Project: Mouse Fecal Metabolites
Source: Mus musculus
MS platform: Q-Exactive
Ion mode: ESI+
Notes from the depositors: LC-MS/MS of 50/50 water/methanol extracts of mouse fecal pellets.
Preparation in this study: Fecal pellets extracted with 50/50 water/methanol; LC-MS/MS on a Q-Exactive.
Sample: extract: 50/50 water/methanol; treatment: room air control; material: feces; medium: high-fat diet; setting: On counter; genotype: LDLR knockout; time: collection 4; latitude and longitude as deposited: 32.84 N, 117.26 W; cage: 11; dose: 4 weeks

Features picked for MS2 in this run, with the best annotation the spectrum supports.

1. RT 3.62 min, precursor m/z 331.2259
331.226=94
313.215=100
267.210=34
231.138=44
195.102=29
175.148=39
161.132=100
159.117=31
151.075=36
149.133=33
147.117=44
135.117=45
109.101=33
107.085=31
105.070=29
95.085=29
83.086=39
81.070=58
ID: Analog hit: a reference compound | CC(CC(=O)O)C1CCC2C3CC(O)C4CC(O)CCC4(C)C3CCC12C | [M+H-H2O]+ | delta -30.0470 | -C2H6. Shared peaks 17, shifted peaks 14. That gives C21H31O3+. The link is tentative.
Peak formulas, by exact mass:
  95.085 C7H11+
  105.070 C8H9+
  107.085 C8H11+
  109.101 C8H13+
  135.117 C10H15+
  147.117 C11H15+
  149.133 C11H17+
  151.075 C9H11O2+
  159.117 C12H15+
  161.132 C12H17+
  175.148 C13H19+
  231.138 C15H19O2+
  313.215 C21H29O2+
  331.226 C21H31O3+ precursor

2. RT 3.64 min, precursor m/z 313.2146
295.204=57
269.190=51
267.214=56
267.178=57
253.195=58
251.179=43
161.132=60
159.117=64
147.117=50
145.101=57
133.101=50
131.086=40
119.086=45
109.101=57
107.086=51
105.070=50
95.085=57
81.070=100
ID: Unassigned.

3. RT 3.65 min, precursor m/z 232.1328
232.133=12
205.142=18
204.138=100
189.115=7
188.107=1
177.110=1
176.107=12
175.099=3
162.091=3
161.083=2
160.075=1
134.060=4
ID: The ion is C14H18NO2+. Confidence 1.00.
Peak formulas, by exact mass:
  176.107 C11H14NO+
  204.138 C13H18NO+
  232.133 C14H18NO2+ precursor

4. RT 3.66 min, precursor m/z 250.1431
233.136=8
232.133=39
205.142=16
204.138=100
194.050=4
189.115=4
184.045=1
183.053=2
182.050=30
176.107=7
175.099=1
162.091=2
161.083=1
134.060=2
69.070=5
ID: The ion is C14H20NO3+. Confidence 1.00.
Peak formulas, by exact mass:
  69.070 C5H9+
  176.107 C11H14NO+
  204.138 C13H18NO+
  232.133 C14H18NO2+

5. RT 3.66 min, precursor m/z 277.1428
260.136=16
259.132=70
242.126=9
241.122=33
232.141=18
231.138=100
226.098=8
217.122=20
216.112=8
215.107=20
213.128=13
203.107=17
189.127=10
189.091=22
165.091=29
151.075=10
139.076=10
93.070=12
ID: C16H21O4+; most likely C16H20O4 as [M+H]+. No structure assigned. Confidence 0.85.
Peak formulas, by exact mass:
  93.070 C7H9+
  139.076 C8H11O2+
  151.075 C9H11O2+
  165.091 C10H13O2+
  189.091 C12H13O2+
  189.127 C13H17O+
  203.107 C13H15O2+
  213.128 C15H17O+
  215.107 C14H15O2+
  217.122 C14H17O2+
  231.138 C15H19O2+
  241.122 C16H17O2+
  259.132 C16H19O3+
Ranked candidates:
  CC1=C(C)C(=O)C(CCC2(C)CCC(=O)O2)=C(C)C1=O as [M+H]+ 0.21
  CC(=CCC1=C(C)C(=O)C(C)=C(C)C1=O)CCC(=O)O as [M+H]+ 0.16
  Tocopheronic acid, CC1=C(C)C(=O)C(CCC(C)(O)CCC(=O)O)=C(C)C1=O as [M+H-H2O]+ 0.07
  other 0.56

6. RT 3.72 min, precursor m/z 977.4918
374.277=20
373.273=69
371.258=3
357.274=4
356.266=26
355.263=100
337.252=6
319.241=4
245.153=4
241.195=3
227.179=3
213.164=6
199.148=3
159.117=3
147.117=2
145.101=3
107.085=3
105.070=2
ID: The ion is C48H81O16S2+. Likely class: Steroids and steroid derivatives. Confidence 1.00.
Peak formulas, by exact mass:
  213.164 C16H21+
  337.252 C24H33O+
  355.263 C24H35O2+
  373.273 C24H37O3+
Ranked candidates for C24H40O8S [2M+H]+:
  Cholic acid 3-sulfate, CC(CCC(=O)O)C1CCC2C3C(O)CC4CC(OS(=O)(=O)O)CCC4(C)C3CC(O)C12C 0.13
  other 0.87

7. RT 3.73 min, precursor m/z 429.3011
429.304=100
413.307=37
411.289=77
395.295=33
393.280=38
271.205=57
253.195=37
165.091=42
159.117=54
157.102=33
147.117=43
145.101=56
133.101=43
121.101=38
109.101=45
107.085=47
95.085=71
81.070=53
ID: Unassigned.

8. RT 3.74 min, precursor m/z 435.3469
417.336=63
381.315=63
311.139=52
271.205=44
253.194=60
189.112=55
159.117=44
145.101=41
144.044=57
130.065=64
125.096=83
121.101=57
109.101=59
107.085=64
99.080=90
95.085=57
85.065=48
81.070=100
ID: The ion is C27H47O4+. Likely class: Steroids and steroid derivatives. Confidence 1.00.
Peak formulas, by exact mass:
  81.070 C6H9+
  85.065 C5H9O+
  95.085 C7H11+
  99.080 C6H11O+
  107.085 C8H11+
  109.101 C8H13+
  121.101 C9H13+
  125.096 C8H13O+
  145.101 C11H13+
  159.117 C12H15+
  189.112 C9H17O4+
  381.315 C27H41O+
  417.336 C27H45O3+

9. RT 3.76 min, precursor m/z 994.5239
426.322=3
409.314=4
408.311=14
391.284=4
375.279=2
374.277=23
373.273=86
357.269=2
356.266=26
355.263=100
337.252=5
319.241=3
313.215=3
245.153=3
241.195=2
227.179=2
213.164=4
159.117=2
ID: The ion is C48H84NO16S2+. This ion alone may not settle the call. Confidence 0.90.
Peak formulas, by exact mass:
  337.252 C24H33O+
  355.263 C24H35O2+
  373.273 C24H37O3+
  391.284 C24H39O4+
  408.311 C24H42NO4+

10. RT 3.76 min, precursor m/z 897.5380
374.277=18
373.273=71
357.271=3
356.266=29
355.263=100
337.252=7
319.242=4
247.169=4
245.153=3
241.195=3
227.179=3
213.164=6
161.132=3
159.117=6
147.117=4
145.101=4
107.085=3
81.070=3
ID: Unknown.

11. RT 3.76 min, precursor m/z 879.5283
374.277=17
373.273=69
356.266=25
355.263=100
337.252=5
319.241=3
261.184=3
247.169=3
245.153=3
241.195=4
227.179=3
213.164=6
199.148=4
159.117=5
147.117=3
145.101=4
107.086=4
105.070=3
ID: Unknown.

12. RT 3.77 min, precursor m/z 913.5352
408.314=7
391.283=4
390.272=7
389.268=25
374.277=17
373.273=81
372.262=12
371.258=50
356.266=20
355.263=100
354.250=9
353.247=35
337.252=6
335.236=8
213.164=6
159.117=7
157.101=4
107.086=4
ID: No confident match or formula.

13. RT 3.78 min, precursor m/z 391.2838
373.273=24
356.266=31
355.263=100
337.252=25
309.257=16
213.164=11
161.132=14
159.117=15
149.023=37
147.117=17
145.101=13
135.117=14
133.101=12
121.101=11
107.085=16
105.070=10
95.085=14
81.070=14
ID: Putatively cholic acid (C24H40O5, [M+H-H2O]+): C1(C(C)CCC(=O)O)CCC2C3C(O)CC4CC(O)CCC4(C)C3CC(O)C12C Alternative with the same formula: Muricholic acid (CC(CCC(=O)O)C1CCC2C3C(O)C(O)C4CC(O)CCC4(C)C3CCC12C). (Lipids and lipid-like molecules > Steroids and steroid derivatives).
Peak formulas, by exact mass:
  81.070 C6H9+
  95.085 C7H11+
  105.070 C8H9+
  107.085 C8H11+
  121.101 C9H13+
  133.101 C10H13+
  135.117 C10H15+
  145.101 C11H13+
  147.117 C11H15+
  149.023 C8H5O3+
  159.117 C12H15+
  161.132 C12H17+
  213.164 C16H21+
  309.257 C23H33+
  337.252 C24H33O+
  355.263 C24H35O2+
  373.273 C24H37O3+

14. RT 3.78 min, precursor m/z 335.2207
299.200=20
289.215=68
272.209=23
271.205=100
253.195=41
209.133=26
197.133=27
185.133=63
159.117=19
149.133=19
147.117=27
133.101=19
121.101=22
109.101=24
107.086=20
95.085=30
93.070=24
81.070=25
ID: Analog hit: 7beta,18-Dihydroxykaurenolide | C=C1CC23CC1CCC2C1(C)CCCC2(CO)C(=O)OC(C21)C3O | [M+H]+ | delta +2.0157 | +H2. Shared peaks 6, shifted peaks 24. So [M+H]+ of C20H30O4. The scaffold is a hypothesis.
Peak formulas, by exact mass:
  81.070 C6H9+
  93.070 C7H9+
  95.085 C7H11+
  107.086 C8H11+
  109.101 C8H13+
  121.101 C9H13+
  133.101 C10H13+
  147.117 C11H15+
  149.133 C11H17+
  159.117 C12H15+
  185.133 C14H17+
  253.195 C19H25+
  271.205 C19H27O+
  289.215 C19H29O2+

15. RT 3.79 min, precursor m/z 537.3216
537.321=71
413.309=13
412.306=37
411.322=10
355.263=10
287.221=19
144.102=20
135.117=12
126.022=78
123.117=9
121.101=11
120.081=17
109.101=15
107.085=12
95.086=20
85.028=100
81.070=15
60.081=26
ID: C25H49N2O8S+; most likely C25H48N2O8S as [M+H]+. No structure assigned. Likely class: Fatty Acyls. Confidence 0.95.
Peak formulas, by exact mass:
  60.081 C3H10N+
  81.070 C6H9+
  85.028 C4H5O2+
  95.086 C7H11+
  107.085 C8H11+
  109.101 C8H13+
  120.081 C8H10N+
  121.101 C9H13+
  123.117 C9H15+
  126.022 C2H8NO3S+
  135.117 C10H15+
  144.102 C7H14NO2+
  287.221 C16H31O4+
  355.263 C24H35O2+
  411.322 C23H43N2O4+
  412.306 C23H42NO5+
  537.321 C25H49N2O8S+ precursor
Ranked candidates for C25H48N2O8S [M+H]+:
  C[N+](C)(C)CC(CC(=O)[O-])OC(=O)CCCCCCCCCCCCCCC(=O)NCCS(=O)(=O)O (in silico) 0.21
  other 0.79

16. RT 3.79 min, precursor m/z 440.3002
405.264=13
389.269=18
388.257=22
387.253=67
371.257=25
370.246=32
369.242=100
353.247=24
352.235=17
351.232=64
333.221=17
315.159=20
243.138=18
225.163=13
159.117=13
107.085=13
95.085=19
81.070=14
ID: C24H42NO6+; most likely C24H38O6 as [M+NH4]+. No structure assigned. Likely class: Steroids and steroid derivatives. Confidence 0.98.
Peak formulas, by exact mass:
  81.070 C6H9+
  95.085 C7H11+
  107.085 C8H11+
  159.117 C12H15+
  225.163 C17H21+
  351.232 C24H31O2+
  369.242 C24H33O3+
  387.253 C24H35O4+
  405.264 C24H37O5+
Ranked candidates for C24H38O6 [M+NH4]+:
  CC(CCC(=O)O)C1CCC2C3C(=O)C(O)C4CC(O)CCC4(C)C3CC(O)C12C 0.08
  CC(CCC(=O)O)C1CCC2C3C(O)CC4CC(O)CCC4(C)C3C(O)C(=O)C12C 0.05
  other 0.87

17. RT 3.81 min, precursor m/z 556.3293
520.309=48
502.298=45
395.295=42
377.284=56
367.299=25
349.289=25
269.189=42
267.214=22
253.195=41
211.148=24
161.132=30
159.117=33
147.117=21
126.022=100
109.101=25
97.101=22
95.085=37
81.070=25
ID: C29H50NO7S+; most likely C29H49NO7S as [M+H]+. No structure assigned. Likely class: Steroids and steroid derivatives. Confidence 0.85.
Peak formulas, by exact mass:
  81.070 C6H9+
  95.085 C7H11+
  97.101 C7H13+
  109.101 C8H13+
  126.022 C2H8NO3S+
  147.117 C11H15+
  159.117 C12H15+
  161.132 C12H17+
  211.148 C16H19+
  253.195 C19H25+
  267.214 C17H31S+
  269.189 C19H25O+
  349.289 C26H37+
  367.299 C26H39O+
  377.284 C27H37O+
  395.295 C27H39O2+
  502.298 C29H44NO4S+
  520.309 C29H46NO5S+

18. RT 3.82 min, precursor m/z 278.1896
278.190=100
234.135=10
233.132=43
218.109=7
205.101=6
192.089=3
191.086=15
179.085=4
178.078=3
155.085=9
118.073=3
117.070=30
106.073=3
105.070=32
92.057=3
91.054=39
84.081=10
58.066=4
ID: Putatively Amitriptyline (C20H23N, [M+H]+): CN(C)CCC=C1c2ccccc2CCc2ccccc21. Compound class: Dibenzocycloheptenes.
Peak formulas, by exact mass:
  58.066 C3H8N+ dimethyliminium
  84.081 C5H10N+
  91.054 C7H7+ benzyl/tropylium
  105.070 C8H9+
  117.070 C9H9+
  155.085 C12H11+
  179.085 C14H11+
  191.086 C15H11+
  205.101 C16H13+
  233.132 C18H17+
  278.190 C20H24N+ precursor

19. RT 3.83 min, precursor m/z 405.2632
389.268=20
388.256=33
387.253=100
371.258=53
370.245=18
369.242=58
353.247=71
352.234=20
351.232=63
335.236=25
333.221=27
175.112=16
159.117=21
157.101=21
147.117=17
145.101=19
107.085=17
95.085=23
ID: The ion is C24H37O5+. Likely class: Steroids and steroid derivatives. Possibly formed in the source. Confidence 1.00.
Peak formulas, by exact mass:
  95.085 C7H11+
  107.085 C8H11+
  145.101 C11H13+
  147.117 C11H15+
  157.101 C12H13+
  159.117 C12H15+
  175.112 C12H15O+
  333.221 C24H29O+
  351.232 C24H31O2+
  369.242 C24H33O3+
  387.253 C24H35O4+

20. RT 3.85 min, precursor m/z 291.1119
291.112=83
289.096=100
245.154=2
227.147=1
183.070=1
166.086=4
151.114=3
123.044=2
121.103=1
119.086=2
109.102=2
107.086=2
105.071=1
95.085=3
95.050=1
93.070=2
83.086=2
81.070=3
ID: No annotation.
